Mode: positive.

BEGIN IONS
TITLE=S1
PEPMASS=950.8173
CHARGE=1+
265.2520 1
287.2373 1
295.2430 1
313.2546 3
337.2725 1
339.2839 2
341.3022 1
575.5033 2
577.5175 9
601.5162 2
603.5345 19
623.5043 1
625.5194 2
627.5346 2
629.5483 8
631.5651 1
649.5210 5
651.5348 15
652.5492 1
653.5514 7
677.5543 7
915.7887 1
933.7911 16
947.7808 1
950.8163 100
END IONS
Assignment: Ion formula C61H108NO6+; adduct and structure open. It comes off at 10.4 min.
Peak formulas, by exact mass: 575.5033: C37H67O4+; 577.5175: C37H69O4+; 601.5162: C39H69O4+; 603.5345: C39H71O4+; 623.5043: C41H67O4+; 625.5194: C41H69O4+; 627.5346: C41H71O4+; 629.5483: C41H73O4+; 631.5651: C41H75O4+; 649.5210: C43H69O4+; 651.5348: C43H71O4+; 653.5514: C43H73O4+; 677.5543: C41H75NO6+•; 933.7911: C61H105O6+ (NH3 lost); 950.8163: C61H108NO6+ (precursor)

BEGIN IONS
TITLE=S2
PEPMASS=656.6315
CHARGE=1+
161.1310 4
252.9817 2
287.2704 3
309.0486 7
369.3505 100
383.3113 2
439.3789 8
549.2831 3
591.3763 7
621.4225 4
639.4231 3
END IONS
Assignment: Level 3: CE 17:0 | C44H78O2 | [M+NH4]+. It comes off at 11.2 min.
Peak formulas, by exact mass: 369.3505: C27H45+

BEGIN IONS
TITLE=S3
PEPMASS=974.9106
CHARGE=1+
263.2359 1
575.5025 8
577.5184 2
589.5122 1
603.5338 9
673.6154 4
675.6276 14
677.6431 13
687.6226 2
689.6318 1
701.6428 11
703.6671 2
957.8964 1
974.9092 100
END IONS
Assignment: Level 3: TG 59:2 | C62H116O6 | [M+NH4]+. It comes off at 11.5 min.
Peak formulas, by exact mass: 263.2359: C18H31O+; 575.5025: C37H67O4+; 577.5184: C37H69O4+; 603.5338: C39H71O4+; 673.6154: C44H81O4+; 675.6276: C44H83O4+; 677.6431: C44H85O4+; 701.6428: C46H85O4+; 974.9092: C62H120NO6+ (precursor)

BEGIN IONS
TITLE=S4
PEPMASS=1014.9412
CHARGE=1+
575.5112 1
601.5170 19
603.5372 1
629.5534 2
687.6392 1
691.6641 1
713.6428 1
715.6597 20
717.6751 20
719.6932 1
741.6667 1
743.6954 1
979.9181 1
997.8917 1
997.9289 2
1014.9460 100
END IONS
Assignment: [M+NH4]+ of TG 62:3, C65H120O6 (rule-based lipid annotation). It comes off at 11.6 min.
Peak formulas, by exact mass: 601.5170: C39H69O4+; 603.5372: C39H71O4+; 713.6428: C47H85O4+; 715.6597: C47H87O4+; 717.6751: C47H89O4+; 719.6932: C47H91O4+; 1014.9460: C65H124NO6+ (precursor)

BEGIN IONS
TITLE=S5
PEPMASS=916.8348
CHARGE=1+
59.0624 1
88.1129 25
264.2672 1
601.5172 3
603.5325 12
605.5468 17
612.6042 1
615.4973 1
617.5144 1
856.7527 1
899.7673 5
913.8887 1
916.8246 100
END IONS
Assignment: Ion formula C58H110NO6+; adduct and structure open. It comes off at 10.2 min.
Peak formulas, by exact mass: 601.5172: C39H69O4+; 603.5325: C39H71O4+; 605.5468: C39H73O4+; 617.5144: C39H69O5+; 916.8246: C58H110NO6+ (precursor)

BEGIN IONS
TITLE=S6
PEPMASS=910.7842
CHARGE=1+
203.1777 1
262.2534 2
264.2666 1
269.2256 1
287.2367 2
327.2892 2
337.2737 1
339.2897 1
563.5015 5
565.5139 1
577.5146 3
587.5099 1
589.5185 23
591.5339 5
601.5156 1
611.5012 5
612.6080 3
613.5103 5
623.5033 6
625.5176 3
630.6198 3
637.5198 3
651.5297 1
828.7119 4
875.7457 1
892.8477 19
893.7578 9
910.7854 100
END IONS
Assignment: [M+NH4]+ of TG 55:6, C58H100O6 (rule-based lipid annotation). It comes off at 10.3 min.
Peak formulas, by exact mass: 203.1777: C15H23+; 262.2534: C18H32N+; 264.2666: C18H34N+; 269.2256: C20H29+; 287.2367: C20H31O+; 327.2892: C20H39O3+; 563.5015: C36H67O4+; 577.5146: C37H69O4+; 589.5185: C38H69O4+; 591.5339: C38H71O4+; 611.5012: C40H67O4+; 612.6080: C42H78NO+; 623.5033: C41H67O4+; 625.5176: C41H69O4+; 630.6198: C42H80NO2+; 637.5198: C42H69O4+; 651.5297: C43H71O4+; 893.7578: C58H101O6+ (NH3 lost); 910.7854: C58H104NO6+ (precursor)

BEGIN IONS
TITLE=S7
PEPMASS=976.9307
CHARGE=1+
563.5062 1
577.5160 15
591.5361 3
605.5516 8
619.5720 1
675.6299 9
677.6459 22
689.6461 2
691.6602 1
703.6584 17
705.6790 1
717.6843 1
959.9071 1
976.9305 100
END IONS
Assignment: Lipid: TG 59:1 (C62H118O6, [M+NH4]+). It comes off at 11.7 min.
Peak formulas, by exact mass: 577.5160: C37H69O4+; 591.5361: C38H71O4+; 605.5516: C39H73O4+; 675.6299: C44H83O4+; 677.6459: C44H85O4+; 689.6461: C45H85O4+; 703.6584: C46H87O4+; 976.9305: C62H122NO6+ (precursor)

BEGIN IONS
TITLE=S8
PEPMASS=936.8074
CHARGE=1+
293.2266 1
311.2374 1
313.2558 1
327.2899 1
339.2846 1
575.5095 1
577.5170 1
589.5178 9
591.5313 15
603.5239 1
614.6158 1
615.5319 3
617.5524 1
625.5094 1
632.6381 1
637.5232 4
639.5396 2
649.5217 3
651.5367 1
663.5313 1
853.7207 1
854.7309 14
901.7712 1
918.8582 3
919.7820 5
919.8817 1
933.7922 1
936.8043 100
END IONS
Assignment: Ion formula C60H106NO6+; adduct and structure open. It comes off at 10.3 min.
Peak formulas, by exact mass: 293.2266: C22H29+; 311.2374: C22H31O+; 327.2899: C20H39O3+; 577.5170: C37H69O4+; 589.5178: C38H69O4+; 591.5313: C38H71O4+; 615.5319: C40H71O4+; 637.5232: C38H71NO6+•; 649.5217: C43H69O4+; 651.5367: C43H71O4+; 663.5313: C44H71O4+; 854.7309: C55H98O6+•; 936.8043: C60H106NO6+ (precursor)

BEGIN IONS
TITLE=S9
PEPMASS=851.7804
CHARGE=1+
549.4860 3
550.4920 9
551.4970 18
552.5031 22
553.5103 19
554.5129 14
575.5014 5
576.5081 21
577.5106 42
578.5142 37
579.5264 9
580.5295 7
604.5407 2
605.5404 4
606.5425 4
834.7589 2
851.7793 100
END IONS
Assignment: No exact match. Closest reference: TG 50:1 ([M+NH4]+ 850.7858), shifted by +0.9952 (+N -CH). That gives C52H99NO6 ([M+NH4]+). The formula is firmer than the structure. It comes off at 10.4 min.
Peak formulas, by exact mass: 578.5142: C36H68NO4+; 580.5295: C36H70NO4+; 851.7793: C52H103N2O6+ (precursor)

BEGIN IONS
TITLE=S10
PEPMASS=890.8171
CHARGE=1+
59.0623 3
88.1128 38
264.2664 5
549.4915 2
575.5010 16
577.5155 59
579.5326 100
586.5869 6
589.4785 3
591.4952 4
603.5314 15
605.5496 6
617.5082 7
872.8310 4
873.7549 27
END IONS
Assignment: Ion formula C56H108NO6+; adduct and structure open. It comes off at 10.2 min.
Peak formulas, by exact mass: 264.2664: C18H34N+; 575.5010: C37H67O4+; 577.5155: C37H69O4+; 579.5326: C37H71O4+; 603.5314: C39H71O4+; 605.5496: C39H73O4+

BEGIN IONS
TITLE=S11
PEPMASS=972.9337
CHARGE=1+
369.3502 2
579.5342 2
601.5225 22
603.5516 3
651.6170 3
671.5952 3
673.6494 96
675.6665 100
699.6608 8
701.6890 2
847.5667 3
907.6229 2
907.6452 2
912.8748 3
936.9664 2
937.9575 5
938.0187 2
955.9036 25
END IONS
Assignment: Ion formula C63H122NO5+; adduct and structure open. This ion alone may not settle the call. It comes off at 11.8 min.
Peak formulas, by exact mass: 673.6494: C45H85O3+; 675.6665: C45H87O3+; 699.6608: C47H87O3+; 955.9036: C63H119O5+ (NH3 lost)

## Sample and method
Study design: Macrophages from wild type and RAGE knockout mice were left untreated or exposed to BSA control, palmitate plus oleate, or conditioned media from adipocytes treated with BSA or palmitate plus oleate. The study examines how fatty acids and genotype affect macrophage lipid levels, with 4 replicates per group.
Method: QTOF positive mode
Run type: pooled QC
Dataset: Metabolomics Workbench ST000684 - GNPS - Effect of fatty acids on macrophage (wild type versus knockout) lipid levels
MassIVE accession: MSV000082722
